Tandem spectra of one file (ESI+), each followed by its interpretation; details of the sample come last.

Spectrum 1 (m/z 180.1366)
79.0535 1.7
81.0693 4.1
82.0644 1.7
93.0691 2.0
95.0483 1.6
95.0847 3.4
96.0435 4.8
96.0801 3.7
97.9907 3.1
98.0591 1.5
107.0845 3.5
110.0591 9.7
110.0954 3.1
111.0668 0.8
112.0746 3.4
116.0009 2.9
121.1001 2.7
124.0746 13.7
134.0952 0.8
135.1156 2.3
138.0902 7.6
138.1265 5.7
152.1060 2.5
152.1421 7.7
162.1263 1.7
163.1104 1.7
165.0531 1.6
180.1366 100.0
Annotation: Fragments: 152.1421 C10H18N+, 138.0902 C8H12NO+, 124.0746 C7H10NO+, 110.0591 C6H8NO+. Composition C11H18NO+; not identified further. Eluted at 209 s.

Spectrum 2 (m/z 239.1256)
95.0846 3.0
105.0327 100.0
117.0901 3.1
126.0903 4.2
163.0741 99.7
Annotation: Main product ions: 163.0741 C10H11O2+, 105.0327 C7H5O+. Ion C13H19O4+, likely [M+H]+ of C13H18O4; structure open. Eluted at 210 s.

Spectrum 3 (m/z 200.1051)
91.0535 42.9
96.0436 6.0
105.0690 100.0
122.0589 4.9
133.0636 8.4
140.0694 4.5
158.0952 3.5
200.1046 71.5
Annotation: Assigned ions: 133.0636 C9H9O+, 105.0690 C8H9+, 91.0535 C7H7+. Composition C13H14NO+; not identified further. Eluted at 211 s.

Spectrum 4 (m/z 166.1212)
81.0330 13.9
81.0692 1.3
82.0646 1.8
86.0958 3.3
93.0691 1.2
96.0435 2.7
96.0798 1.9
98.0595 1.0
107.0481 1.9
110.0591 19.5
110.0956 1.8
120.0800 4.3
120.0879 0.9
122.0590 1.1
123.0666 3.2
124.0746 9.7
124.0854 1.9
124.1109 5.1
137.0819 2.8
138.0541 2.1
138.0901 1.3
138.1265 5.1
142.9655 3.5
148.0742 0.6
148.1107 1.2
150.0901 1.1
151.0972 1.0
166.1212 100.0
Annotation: Peaks explained: 110.0591 C6H8NO+, 81.0330 C5H5O+. Composition C10H16NO+; not identified further. Eluted at 212 s.

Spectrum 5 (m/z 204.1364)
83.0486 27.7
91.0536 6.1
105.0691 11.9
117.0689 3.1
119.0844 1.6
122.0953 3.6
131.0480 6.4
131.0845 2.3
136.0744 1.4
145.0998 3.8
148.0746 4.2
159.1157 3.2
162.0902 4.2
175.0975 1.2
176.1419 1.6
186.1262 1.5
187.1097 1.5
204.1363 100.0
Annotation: Peaks explained: 105.0691 C8H9+, 83.0486 C5H7O+. Ion C13H18NO+, likely [M+H]+ of C13H17NO; structure open. Eluted at 214 s.

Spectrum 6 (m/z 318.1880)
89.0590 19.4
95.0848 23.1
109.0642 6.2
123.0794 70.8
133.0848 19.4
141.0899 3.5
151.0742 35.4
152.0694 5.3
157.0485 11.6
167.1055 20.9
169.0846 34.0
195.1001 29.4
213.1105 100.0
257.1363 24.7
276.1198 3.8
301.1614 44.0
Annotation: Fragments: 301.1614 C15H25O6+, 213.1105 C11H17O4+, 151.0742 C9H11O2+, 123.0794 C8H11O+. Ion C15H28NO6+, likely [M+NH4]+ of C15H24O6; structure open. Eluted at 216 s.

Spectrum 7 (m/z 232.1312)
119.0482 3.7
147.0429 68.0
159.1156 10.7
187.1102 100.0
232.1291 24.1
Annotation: Peaks explained: 187.1102 C13H15O+, 159.1156 C12H15+, 147.0429 C9H7O2+. Composition C14H18NO2+; not identified further. Eluted at 217 s.

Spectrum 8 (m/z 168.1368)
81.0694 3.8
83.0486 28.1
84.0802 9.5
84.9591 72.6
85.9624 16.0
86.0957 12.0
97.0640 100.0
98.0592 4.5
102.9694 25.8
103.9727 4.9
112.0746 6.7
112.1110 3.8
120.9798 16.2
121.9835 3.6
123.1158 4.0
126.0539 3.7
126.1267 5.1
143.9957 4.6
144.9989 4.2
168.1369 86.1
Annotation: Composition C10H18NO+; not identified further. Another ion of the same compound would help confirm this. Eluted at 219 s.

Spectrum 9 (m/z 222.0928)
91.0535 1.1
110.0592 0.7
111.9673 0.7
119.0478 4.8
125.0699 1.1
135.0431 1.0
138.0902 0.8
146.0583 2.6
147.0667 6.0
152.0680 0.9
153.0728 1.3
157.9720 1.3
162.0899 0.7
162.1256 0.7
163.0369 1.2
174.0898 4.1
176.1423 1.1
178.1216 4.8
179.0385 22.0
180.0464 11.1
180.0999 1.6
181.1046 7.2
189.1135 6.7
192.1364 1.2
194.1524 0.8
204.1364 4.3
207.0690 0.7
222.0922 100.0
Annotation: Fragments: 180.0464 C9H10NOS+, 178.1216 C11H16NO+, 174.0898 C11H12NO+, 119.0478 C8H7O+. Ion C12H16NOS+, likely [M+H]+ of C12H15NOS; structure open. Eluted at 222 s.

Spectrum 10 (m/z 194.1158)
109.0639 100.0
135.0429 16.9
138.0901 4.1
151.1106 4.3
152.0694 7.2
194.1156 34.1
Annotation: Composition C11H16NO2+; not identified further. Eluted at 223 s.

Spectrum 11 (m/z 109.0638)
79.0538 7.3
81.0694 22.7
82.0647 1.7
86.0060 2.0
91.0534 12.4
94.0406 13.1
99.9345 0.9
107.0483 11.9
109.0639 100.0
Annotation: Assigned ions: 91.0534 C7H7+, 81.0694 C6H9+, 79.0538 C6H7+. Composition C7H9O+; not identified further. Eluted at 224 s.

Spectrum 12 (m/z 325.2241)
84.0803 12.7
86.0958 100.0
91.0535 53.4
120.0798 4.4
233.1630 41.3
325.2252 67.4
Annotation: Fragment formulas: 233.1630 C14H21N2O+, 91.0535 C7H7+, 86.0958 C5H12N+. Best structure, with high confidence: Denatonium, CC[N+](CC)(CC(=O)Nc1c(C)cccc1C)Cc1ccccc1 (C21H29N2O, [M]+). Eluted at 226 s.
Structure candidates for C21H29N2O [M]+, most likely first: Denatonium, CC[N+](CC)(CC(=O)Nc1c(C)cccc1C)Cc1ccccc1: 0.90; none of these: 0.10

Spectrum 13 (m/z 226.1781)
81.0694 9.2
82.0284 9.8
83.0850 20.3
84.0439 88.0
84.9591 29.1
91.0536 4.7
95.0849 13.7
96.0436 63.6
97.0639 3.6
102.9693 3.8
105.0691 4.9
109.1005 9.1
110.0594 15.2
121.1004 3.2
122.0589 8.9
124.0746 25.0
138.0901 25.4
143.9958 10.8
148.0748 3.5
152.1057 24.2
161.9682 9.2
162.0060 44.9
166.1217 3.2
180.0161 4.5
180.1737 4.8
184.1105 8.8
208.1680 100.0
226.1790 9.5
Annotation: Assigned ions: 208.1680 C13H22NO+, 152.1057 C9H14NO+, 138.0901 C8H12NO+, 124.0746 C7H10NO+, 96.0436 C5H6NO+, 84.0439 C4H6NO+. Ion C13H24NO2+, likely [M+H]+ of C13H23NO2; structure open. Eluted at 227 s.

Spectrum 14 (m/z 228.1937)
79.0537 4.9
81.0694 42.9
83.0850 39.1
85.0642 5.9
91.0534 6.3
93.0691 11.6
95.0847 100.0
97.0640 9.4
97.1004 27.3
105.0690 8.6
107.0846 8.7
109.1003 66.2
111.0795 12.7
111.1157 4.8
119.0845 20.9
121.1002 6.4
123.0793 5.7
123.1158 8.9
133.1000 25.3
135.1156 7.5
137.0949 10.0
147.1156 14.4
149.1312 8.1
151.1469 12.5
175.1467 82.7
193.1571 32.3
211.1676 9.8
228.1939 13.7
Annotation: Main product ions: 193.1571 C13H21O+, 175.1467 C13H19+, 109.1003 C8H13+, 95.0847 C7H11+, 83.0850 C6H11+, 81.0694 C6H9+. Composition C13H26NO2+; not identified further. Eluted at 228 s.

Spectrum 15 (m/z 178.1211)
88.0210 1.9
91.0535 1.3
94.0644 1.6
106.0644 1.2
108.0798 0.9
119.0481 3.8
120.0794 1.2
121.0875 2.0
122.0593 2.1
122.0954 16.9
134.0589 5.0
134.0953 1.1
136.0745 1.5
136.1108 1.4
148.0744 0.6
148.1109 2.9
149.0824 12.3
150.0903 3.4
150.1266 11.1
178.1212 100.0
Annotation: Assigned ions: 150.1266 C10H16N+, 150.0903 C9H12NO+, 134.0589 C8H8NO+, 122.0954 C8H12N+. Putatively 4-(Diethylamino)benzaldehyde (C11H15NO, [M+H]+): CCN(CC)c1ccc(C=O)cc1 No standard was run, so an isomer is possible. Eluted at 231 s.

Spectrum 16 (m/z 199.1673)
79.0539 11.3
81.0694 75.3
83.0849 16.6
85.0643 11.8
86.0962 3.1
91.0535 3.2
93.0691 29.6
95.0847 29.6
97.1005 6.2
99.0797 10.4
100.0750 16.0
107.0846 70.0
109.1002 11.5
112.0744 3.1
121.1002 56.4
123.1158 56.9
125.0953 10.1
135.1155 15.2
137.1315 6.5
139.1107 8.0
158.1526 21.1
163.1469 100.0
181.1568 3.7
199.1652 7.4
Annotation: Peaks explained: 163.1469 C12H19+, 107.0846 C8H11+, 81.0694 C6H9+. Composition C12H23O2+; not identified further. Eluted at 232 s.

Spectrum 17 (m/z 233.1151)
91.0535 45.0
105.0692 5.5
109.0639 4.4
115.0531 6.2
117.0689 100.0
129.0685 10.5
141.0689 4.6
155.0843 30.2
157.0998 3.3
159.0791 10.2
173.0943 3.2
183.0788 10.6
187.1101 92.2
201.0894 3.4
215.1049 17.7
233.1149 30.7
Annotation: Assigned ions: 187.1101 C13H15O+, 155.0843 C12H11+, 117.0689 C9H9+, 91.0535 C7H7+. Putatively Dihydrokavain (C14H16O3, [M+H]+): O(C)C1=CC(=O)OC(CCc2ccccc2)C1. Eluted at 232 s.

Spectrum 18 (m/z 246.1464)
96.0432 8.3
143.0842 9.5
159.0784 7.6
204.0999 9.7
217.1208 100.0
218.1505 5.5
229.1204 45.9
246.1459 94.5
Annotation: Composition C15H20NO2+; not identified further. Eluted at 233 s.

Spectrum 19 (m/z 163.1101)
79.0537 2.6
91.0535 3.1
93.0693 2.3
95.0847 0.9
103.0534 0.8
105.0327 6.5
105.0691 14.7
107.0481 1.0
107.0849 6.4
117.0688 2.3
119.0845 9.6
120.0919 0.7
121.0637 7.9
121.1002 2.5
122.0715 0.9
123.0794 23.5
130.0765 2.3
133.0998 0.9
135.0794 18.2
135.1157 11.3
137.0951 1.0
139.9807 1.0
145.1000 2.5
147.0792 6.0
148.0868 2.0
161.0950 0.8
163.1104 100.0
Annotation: Peaks explained: 135.1157 C10H15+, 135.0794 C9H11O+, 123.0794 C8H11O+, 105.0691 C8H9+. Composition C11H15O+; not identified further. Eluted at 235 s.

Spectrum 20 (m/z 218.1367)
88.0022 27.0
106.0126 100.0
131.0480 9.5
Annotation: Main product ions: 106.0126 C2H4NO4+, 88.0022 C2H2NO3+. Composition C10H20NO4+; not identified further. Eluted at 238 s.

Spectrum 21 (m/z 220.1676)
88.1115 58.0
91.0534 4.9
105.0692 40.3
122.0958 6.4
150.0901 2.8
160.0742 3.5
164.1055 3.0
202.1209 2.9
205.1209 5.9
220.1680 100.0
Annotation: Fragment formulas: 122.0958 C8H12N+, 105.0692 C8H9+, 88.1115 C5H14N+. Ion C14H22NO+, likely [M+H]+ of C14H21NO; structure open. Eluted at 241 s.

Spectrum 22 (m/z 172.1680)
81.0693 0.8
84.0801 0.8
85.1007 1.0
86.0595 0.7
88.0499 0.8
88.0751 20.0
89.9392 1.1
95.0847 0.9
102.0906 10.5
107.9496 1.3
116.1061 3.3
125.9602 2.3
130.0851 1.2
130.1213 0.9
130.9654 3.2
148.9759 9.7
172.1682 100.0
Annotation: Peaks explained: 130.1213 C7H16NO+, 116.1061 C6H14NO+, 102.0906 C5H12NO+, 95.0847 C7H11+, 88.0751 C4H10NO+, 85.1007 C6H13+. Ion C10H22NO+, likely [M+H]+ of C10H21NO; structure open. Eluted at 244 s.
Structure candidates for C10H21NO [M+H]+, most likely first: Decanamide, CCCCCCCCCC(N)=O: 0.12; N,N-Dimethyloctanamide, CCCCCCCC(=O)N(C)C: 0.07; none of these: 0.81

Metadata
Source: Homo sapiens
MS platform: Q Exactive
Clinical group: no disease reported
Extract: methanol-water (1:1)
Material: tooth powder
Method: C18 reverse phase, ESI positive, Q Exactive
Data set: phase2 1000 teeth
